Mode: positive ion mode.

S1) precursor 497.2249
[86.0966,16] C5H12N+ / [116.0707,6] C5H10NO2+ / [136.0757,100] C8H10NO+ / [137.0803,10] / [155.0826,45] C7H11N2O2+ / [156.0786,7] / [201.1249,29] / [207.1103,5] / [219.1331,20] / [226.1532,7] / [229.1246,6] / [233.0925,24] C12H13N2O3+ / [234.0966,9] / [251.1027,41] C12H15N2O4+ / [254.1500,18] C12H20N3O3+ / [265.1551,7] C14H21N2O3+ / [279.0569,6] C7H11N4O8+ / [279.0950,33] C8H15N4O7+ / [316.1515,10] C13H22N3O6+ / [369.2169,11] C19H31NO6+•
Call: C22H33N4O9+; most likely C22H32N4O9 as [M+H]+. No structure assigned. Class: Polypeptides. RT 2.4 min.

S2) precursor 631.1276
[110.0713,6] / [115.0863,5] / [173.0943,6] C10H14NaO+ / [173.1277,5] / [185.0426,13] C6H10NaO5+ / [247.1043,6] / [271.0621,17] / [293.0420,77] C15H10NaO5+ / [294.0436,19] / [363.0454,9] / [441.2068,5] / [455.0977,100] / [456.0962,25] / [457.1060,12] / [469.0757,12] C21H18NaO11+ / [622.0272,7] / [631.1289,48] C27H28NaO16+ precursor
Call: Composition C27H28NaO16+; not identified further. RT 2.9 min.

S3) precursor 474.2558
[70.0676,2] / [72.0815,6] C4H10N+ / [83.0589,2] / [84.0460,9] / [86.0983,8] / [88.0403,4] C3H6NO2+ / [101.0716,14] C4H9N2O+ / [116.0670,3] / [124.0788,3] / [127.0875,8] C6H11N2O+ / [129.1009,2] / [132.1029,16] C6H14NO2+ / [141.1012,3] / [142.0865,19] C7H12NO2+ / [143.0880,3] / [147.0792,3] / [167.0847,3] / [169.0971,4] C8H13N2O2+ / [170.0810,3] / [187.1088,100] C8H15N2O3+ / [188.1102,9] / [189.1153,2] / [196.1481,3] / [197.1293,24] C10H17N2O2+ / [198.1131,2] / [211.1100,3] / [215.1051,13] C12H13N3O+• / [216.1053,2] / [225.1212,4] / [229.1160,3] / [232.1349,4] / [242.1512,44] C11H20N3O3+ / [243.1366,29] C14H17N3O+• / [244.1372,7] / [260.1648,12] C16H22NO2+ / [343.1584,5]
Call: C20H36N5O8+; most likely C20H35N5O8 as [M+H]+. No structure assigned. RT 3.0 min.

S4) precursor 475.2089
[67.0580,4] / [70.0664,5] / [115.0860,7] C5H11N2O+ / [116.0715,6] C5H10NO2+ / [120.0793,3] / [125.0712,4] / [129.1004,5] / [136.0774,8] / [144.1044,6] / [145.0623,4] C8H10NaO+ / [147.0756,5] / [148.0040,100] / [149.0055,3] / [150.0019,10] / [173.0894,6] C5H14N2NaO3+ / [173.1300,6] / [177.0512,5] C5H9N2O5+ / [181.0982,4] / [206.1142,14] / [243.1103,5] / [255.1120,5] / [261.0862,4] / [279.1060,5] C9H20NaO8+ / [290.1352,7] / [291.1217,28] / [292.1260,4] / [299.1335,3] / [314.1039,18] C12H21NNaO5S+ / [315.1030,5] / [332.1192,6] / [346.1340,13] C15H24NO6S+ / [347.1368,4] / [416.1367,32] C16H27NNaO8S+ (C3H9N lost) / [417.1389,10] / [436.1414,4] / [475.2071,34] C19H36N2NaO8S+ precursor
Call: C19H36N2NaO8S+; most likely C19H36N2O8S as [M+Na]+. No structure assigned. Class: Fatty Acyls. RT 3.1 min.
Ranked candidates for C19H36N2O8S [M+Na]+: C[N+](C)(C)CC(CC(=O)[O-])OC(=O)CCCCCCCCC(=O)NCCS(=O)(=O)O (in silico) (20%); something else (80%)

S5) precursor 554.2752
[70.0665,4] / [136.0756,8] C8H10NO+ / [148.0042,100] / [150.0010,6] / [173.0910,6] / [185.1277,4] / [239.1175,4] / [255.2084,5] / [299.1406,6] / [335.2408,6] C21H35OS+ / [357.2158,5] / [373.2321,4] / [375.2285,11] / [376.2421,4] / [393.2365,13] / [411.2459,23] C22H37NO4S+• / [412.2588,7] / [427.2567,4] / [428.2520,4] / [429.2592,36] / [430.2607,6] / [457.1609,4] / [482.2334,42] / [483.2389,11] / [484.2313,7] / [498.1963,4] / [500.2438,35] / [501.2362,9] / [518.2578,34] / [519.2609,11] / [520.2472,4] / [527.1512,9] / [536.2672,19] C26H43NNaO7S+ (H2O lost) / [537.2646,7] / [551.3354,4] / [554.2803,11] C26H45NNaO8S+ precursor
Call: C26H45NNaO8S+; most likely C26H45NO8S as [M+Na]+. No structure assigned. Class: Steroids and steroid derivatives. RT 3.8 min.
Ranked candidates for C26H45NO8S [M+Na]+: CC(CCC(=O)NCCS(=O)(=O)O)C1CCC2C3C(O)C(O)C4CC(O)CCC4(C)C3CC(O)C12C (in silico) (8%); CC(CCC(=O)NCCS(=O)(=O)O)C1CCC2C3C(O)CC4C(O)C(O)CCC4(C)C3CC(O)C12C (4%); something else (88%)

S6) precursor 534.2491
[126.0226,12] C2H8NO3S+ / [148.0038,92] / [149.0069,3] / [150.0015,4] / [157.1027,3] / [208.0643,8] C7H14NO4S+ / [209.1330,11] / [210.1348,3] / [211.1474,3] / [213.1630,4] / [225.1661,3] / [227.1424,5] C16H19O+ / [253.1571,3] C16H22NaO+ / [317.2255,6] / [333.2208,5] / [335.2364,20] / [336.2410,6] / [351.2338,5] / [352.2337,5] / [353.2473,6] / [372.2326,4] / [373.2139,13] / [374.2189,5] / [391.2250,14] / [409.2350,100] C24H34NaO4+ / [410.2397,23] / [411.2403,3] / [460.2516,18] / [461.2551,5] / [478.2610,9] / [479.2624,5] / [498.2289,22] / [499.2331,9] / [516.2360,4] / [532.2021,5] / [534.2483,17] C26H41NNaO7S+ precursor
Call: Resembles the [M+Na]+ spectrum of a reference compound (CC(CCC(=O)NCCS(=O)(=O)O)C1CCC2C3C(O)CC4CC(=O)CCC4(C)C3CC(O)C12C, m/z 536.2652); the precursor differs by -H2. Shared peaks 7, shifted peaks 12. Likely C26H41NO7S, observed as [M+Na]+. Suggests two fewer hydrogens (one more ring or double bond). Treat the relationship as a lead only. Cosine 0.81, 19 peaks. RT 4.1 min.

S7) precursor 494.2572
[86.0948,4] / [93.0706,4] / [126.0227,26] C2H8NO3S+ / [135.0816,5] C9H11O+ / [143.0844,5] / [145.0996,5] / [155.0867,6] C12H11+ / [157.1008,6] C12H13+ / [166.0875,5] C9H12NO2+ / [183.1179,5] C14H15+ / [184.0738,12] C9H12O4+• / [185.1664,9] / [197.1301,6] / [199.1473,9] / [208.0635,7] C7H14NO4S+ / [209.1331,100] C16H17+ / [210.1344,21] / [211.1396,4] / [213.1584,12] / [223.1484,8] C17H19+ / [227.1436,18] C16H19O+ / [228.1487,7] / [237.1592,4] / [241.1572,6] / [250.1711,4] / [255.1754,5] C18H23O+ / [279.1656,5] / [315.2125,8] C24H27+ / [333.2208,30] C24H29O+ / [334.2260,13] / [335.2349,4] / [351.2318,25] C24H31O2+ / [369.2400,6] / [458.2374,5] C26H36NO4S+ (2 H2O lost) / [476.2465,18] C26H38NO5S+ (H2O lost) / [477.2613,4]
Call: Composition C26H40NO6S+; not identified further. Class: Steroids and steroid derivatives. RT 4.1 min.
Ranked candidates: CC(CCC(=O)NCCS(=O)(=O)O)C1CCC2C3C(O)CC4=CC(=O)CCC4(C)C3CC(O)C12C as [M+H-H2O]+ (in silico) (12%); CC(CCC(=O)NCCS(=O)(=O)O)C1CCC2C3C=CC4=CC(=O)CCC4(C)C3CC(O)C12C as [M+H]+ (in silico) (9%); something else (79%)

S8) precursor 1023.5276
[126.0224,3] / [209.1336,11] C16H17+ / [210.1354,2] / [315.2143,3] / [333.2230,16] / [334.2273,4] / [351.2320,23] / [352.2347,7] / [369.2408,5] / [458.2347,8] / [459.2440,2] / [462.2660,2] / [476.2470,100] / [477.2507,28] / [478.2503,8] / [479.2523,2] / [494.2564,66] / [495.2599,20] / [496.2585,5] / [497.2653,1] / [512.2673,54] / [513.2701,16] / [514.2692,5] / [534.2504,2] / [550.2158,1] / [556.2426,1] / [1023.5258,11] C52H83N2O14S2+ precursor
Call: Composition C52H83N2O14S2+; not identified further. This ion alone may not settle the call. RT 4.1 min.

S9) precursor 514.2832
[126.0222,23] C2H8NO3S+ / [157.1011,4] C12H13+ / [183.1169,5] C14H15+ / [185.1329,4] C14H17+ / [197.1325,5] C15H17+ / [199.1494,11] C15H19+ / [208.0644,12] C7H14NO4S+ / [209.1325,11] C16H17+ / [211.1475,6] C16H19+ / [223.1481,5] C17H19+ / [225.1640,7] C17H21+ / [227.1434,26] C16H19O+ / [228.1471,6] / [235.1491,11] C18H19+ / [253.1589,15] C18H21O+ / [267.1747,5] C19H23O+ / [275.1804,5] C21H23+ / [279.1764,4] / [293.1903,5] / [307.2417,9] C23H31+ / [317.2265,29] C24H29+ / [318.2296,8] / [335.2372,100] C24H31O+ / [336.2405,27] / [337.2475,7] / [352.1578,5] C18H26NO4S+ / [353.2480,43] C24H33O2+ / [354.2515,12] / [371.2592,7] C24H35O3+ / [378.1728,5] / [460.2519,40] C26H38NO4S+ (3 H2O lost) / [461.2555,12] / [462.2634,5] / [478.2617,33] C26H40NO5S+ (2 H2O lost) / [479.2649,11] / [496.2729,12] C26H42NO6S+ (H2O lost)
Call: Composition C26H44NO7S+; not identified further. Class: Steroids and steroid derivatives. RT 4.2 min.

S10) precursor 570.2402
[127.0386,2] C6H7O3+ / [145.0484,3] / [223.9912,3] / [457.3660,2] / [490.1855,2] / [516.1816,3] C29H21FN8O+• / [520.2244,2] C25H27FN9O3+ (C4H2 lost) / [534.1953,2] / [535.2231,2] C29H27N8O3+ (H2FN lost) / [549.3357,2] / [550.2098,4] / [552.1501,2] / [552.2299,14] C29H27FN9O2+ (H2O lost) / [553.2327,4] / [554.2314,5] / [567.3514,6] / [568.2241,19] / [568.3178,2] / [568.3562,3] / [570.2411,100] C29H29FN9O3+ precursor
Call: Precursor ion composition C29H29FN9O3+; no structure assigned. RT 4.3 min.

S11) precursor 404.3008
[67.0548,2] C5H7+ / [81.0701,12] C6H9+ / [82.9856,2] / [85.0289,37] C4H5O2+ / [86.0324,3] / [93.0697,2] C7H9+ / [95.0865,11] C7H11+ / [97.1012,4] C7H13+ / [107.0843,5] / [109.1014,13] C8H13+ / [121.1005,5] C9H13+ / [123.0802,3] C8H11O+ / [123.1175,13] C9H15+ / [125.0900,3] / [133.1020,8] C10H13+ / [135.1139,2] / [137.0984,3] / [137.1312,6] / [144.1007,11] / [147.1168,8] C11H15+ / [149.1335,3] C11H17+ / [157.0491,4] C7H9O4+ / [161.1336,3] C12H17+ / [162.1158,3] / [163.1491,3] C12H19+ / [179.1785,8] / [189.1652,21] / [190.1655,4] / [197.1908,52] C13H25O+ / [198.1920,7] / [207.1732,14] / [208.1718,4] / [225.1848,9] C14H25O2+ / [309.1994,3] / [402.2808,7] / [404.3003,100] C21H42NO6+ precursor
Call: [M+H]+ of CAR 14:0;O2, C21H41NO6 (rule-based lipid annotation). RT 4.6 min.

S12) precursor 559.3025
[144.0986,13] / [148.0041,100] / [277.2160,5] C18H29O2+ / [290.2098,22] C16H29NNaO2+ / [337.2579,4] / [374.2326,6] / [375.2178,20] / [398.1938,25] / [430.2234,16] C19H37NNaO6S+ / [500.2233,26] / [501.2370,4] / [506.2362,6] / [524.2487,6] / [542.2857,4] / [556.2519,16] / [557.2438,7] / [559.3014,78] C25H48N2NaO8S+ precursor
Call: C25H48N2NaO8S+; most likely C25H48N2O8S as [M+Na]+. No structure assigned. Class: Fatty Acyls. RT 4.7 min.
Ranked candidates for C25H48N2O8S [M+Na]+: C[N+](C)(C)CC(CC(=O)[O-])OC(=O)CCCCCCCCCCCCCCC(=O)NCCS(=O)(=O)O (in silico) (22%); something else (78%)

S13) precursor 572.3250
[126.0222,47] C2H8NO3S+ / [145.1019,6] C11H13+ / [148.0030,12] / [159.1157,9] / [161.1309,6] / [185.1335,8] C14H17+ / [199.1478,7] C15H19+ / [209.1327,9] C16H17+ / [211.1495,7] C16H19+ / [213.1642,11] C16H21+ / [227.1802,11] C17H23+ / [236.0586,29] C8H14NO5S+ / [251.1802,49] C19H23+ / [252.1839,9] / [253.1950,11] C19H25+ / [264.0914,6] C10H18NO5S+ / [269.1926,6] / [283.2423,8] / [295.2426,19] C22H31+ / [296.2469,7] / [319.2437,68] / [320.2496,19] / [337.2490,11] / [347.2732,20] C26H35+ / [375.2667,23] / [392.1823,7] / [393.2800,17] C27H37O2+ / [394.2905,11] / [500.2809,100] C26H44O7S+• / [501.2867,52] C26H45O7S+ (C3H5NO lost) / [502.2921,11] / [518.2957,96] C29H44NO5S+ (3 H2O lost) / [519.2950,21] / [520.3071,20] / [536.3031,24] C29H46NO6S+ (2 H2O lost) / [537.3104,10]
Call: Level 3: related to the [M+H]+ ion of a known compound, CC(CCC(O)C(C)C(=O)NCCS(=O)(=O)O)C1CCC2C3C(O)CC4CC(O)CCC4(C)C3CC(O)C12C, with -H2 (-2.0157 Da). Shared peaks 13, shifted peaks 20. Likely C29H49NO8S, observed as [M+H]+. Reads as two fewer hydrogens (one more ring or double bond). The formula is firmer than the structure. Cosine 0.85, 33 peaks. RT 4.8 min.

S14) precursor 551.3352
[85.0302,14] / [95.0858,2] / [123.1181,4] / [126.0220,24] C2H8NO3S+ / [133.1033,2] / [135.1207,4] / [137.1318,3] C10H17+ / [144.1016,13] C7H14NO2+ / [162.1125,3] C7H16NO3+ / [163.1512,4] / [167.1459,2] / [197.0844,3] / [219.2118,3] C16H27+ / [237.2237,6] / [264.2422,2] / [265.2172,6] C17H29O2+ / [282.2453,3] / [283.2281,7] C17H31O3+ / [301.2353,19] / [302.2419,3] / [339.2557,3] / [367.2465,5] C16H35N2O7+ / [372.2176,8] / [372.2968,2] / [373.2199,3] / [390.2288,8] / [391.2380,2] / [425.3339,19] / [426.3228,68] C24H44NO5+ / [427.3238,18] / [428.3299,5] / [492.2671,3] / [536.2398,3] / [548.3411,3] / [549.3401,6] / [551.3348,100] C26H51N2O8S+ precursor
Call: C26H51N2O8S+; most likely C26H50N2O8S as [M+H]+. No structure assigned. Class: Fatty Acyls. RT 4.9 min.
Ranked candidates for C26H50N2O8S [M+H]+: C[N+](C)(C)CC(CC(=O)[O-])OC(=O)CCCCCCCCCCCCCCCC(=O)NCCS(=O)(=O)O (in silico) (20%); something else (80%)

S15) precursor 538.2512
[361.2336,1] / [395.2973,1] / [502.2296,10] / [502.3021,1] / [503.2320,3] / [504.2368,1] / [511.2367,1] C26H33FN6O2P+ (HCN lost) / [520.2420,20] / [521.2448,5] / [522.2416,2] / [523.2411,1] / [529.2455,1] / [529.7502,1] / [536.2361,4] / [538.2507,100] C27H34FN7O2P+ precursor
Call: Level 4: C27H33FN7O2P | [M+H]+. RT 5.0 min.

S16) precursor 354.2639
[81.0706,29] C6H9+ / [93.0703,26] C7H9+ / [95.0862,55] C7H11+ / [105.0705,47] C8H9+ / [107.0854,63] C8H11+ / [109.1013,28] C8H13+ / [119.0855,78] C9H11+ / [121.1008,28] C9H13+ / [131.0859,38] C10H11+ / [133.1016,73] C10H13+ / [135.1178,28] C10H15+ / [145.1009,100] C11H13+ / [147.1172,89] C11H15+ / [157.1008,37] C12H13+ / [159.1169,99] C12H15+ / [161.1329,46] C12H17+ / [169.1015,28] / [171.1165,39] C13H15+ / [173.1321,42] C13H17+ / [183.1173,38] C14H15+ / [185.1340,56] / [187.1477,25] C14H19+ / [199.1482,71] / [201.1646,30] / [209.1331,26] / [211.1489,63] / [213.1647,75] / [227.1802,35] C17H23+ / [239.1802,37] / [241.1960,28] / [245.1536,35] / [247.1694,45] / [254.2030,55] / [255.2082,34] / [259.1702,29] / [261.1842,40]
Call: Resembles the [M+NH4]+ spectrum of 12-Ketolithocholic acid (CC(CCC(=O)O)C1CCC2C3CCC4CC(O)CCC4(C)C3CC(=O)C12C, m/z 408.3108); the precursor differs by -C4H6. 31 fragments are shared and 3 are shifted. Likely C20H32O4, observed as [M+NH4]+. Treat the relationship as a lead only. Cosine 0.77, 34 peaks. RT 5.3 min.

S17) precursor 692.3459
[126.0209,10] / [145.0274,3] / [147.1178,2] / [159.1160,4] / [177.0546,18] C10H9O3+ / [178.0582,2] / [197.1338,1] / [199.1478,5] C15H19+ / [208.0627,6] / [209.1331,9] C16H17+ / [211.1495,2] / [213.1639,8] C16H21+ / [227.1428,13] C16H19O+ / [227.1788,5] C17H23+ / [228.1473,2] / [229.1572,2] / [241.1570,2] / [241.1961,3] / [243.1768,2] / [248.0936,2] / [295.2410,2] / [300.1286,1] / [309.2589,1] / [319.2430,17] C24H31+ / [320.2468,5] / [337.2533,43] C24H33O+ / [338.2554,13] / [339.2643,2] / [352.1567,3] / [368.1880,1] / [462.2664,100] / [463.2705,28] / [464.2681,7] / [465.2642,2] / [480.2753,5] / [481.2800,2]
Call: C36H54NO10S+; most likely C36H53NO10S as [M+H]+. No structure assigned. Class: Steroids and steroid derivatives. RT 5.7 min.
Ranked candidates for C36H53NO10S [M+H]+: COc1cc(C=CC(=O)OC2CCC3(C)C(C2)CC(O)C2C3CC(O)C3(C)C(C(C)CCC(=O)NCCS(=O)(=O)O)CCC23)ccc1O (in silico) (17%); something else (83%)

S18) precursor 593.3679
[97.0656,8] C6H9O+ / [107.0879,2] / [109.0634,2] / [133.1008,3] / [135.1171,3] / [147.1190,2] / [149.0960,2] / [159.1172,3] / [175.1110,3] / [175.1497,2] / [177.1282,11] C12H17O+ / [201.1633,4] / [215.1432,2] / [219.1772,3] / [243.1736,2] / [269.1912,8] C19H25O+ / [271.2049,3] / [297.2201,6] / [317.2455,3] / [355.2594,2] / [367.3006,13] C26H39O+ / [368.3007,6] / [377.2845,11] / [378.2859,6] / [381.3184,3] / [395.2954,56] C27H39O2+ / [396.2970,15] / [397.3058,6] / [398.3062,2] / [413.3061,29] C27H41O3+ / [414.3090,8] / [415.3156,3] / [417.3372,5] C27H45O3+ / [431.3156,100] C27H43O4+ / [432.3195,35] / [433.3119,4] C30H41O2+
Call: C33H53O9+; most likely C33H52O9 as [M+H]+. No structure assigned. Class: Steroids and steroid derivatives. RT 5.7 min.

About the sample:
Organism or sample type: Acinonyx jubatus
Acquired on: maXis
Sample metadata: treatment: beef-only diet; method: C18 UHPLC, maXis Q-TOF, positive mode; material: feces; extract: 50% methanol
Title: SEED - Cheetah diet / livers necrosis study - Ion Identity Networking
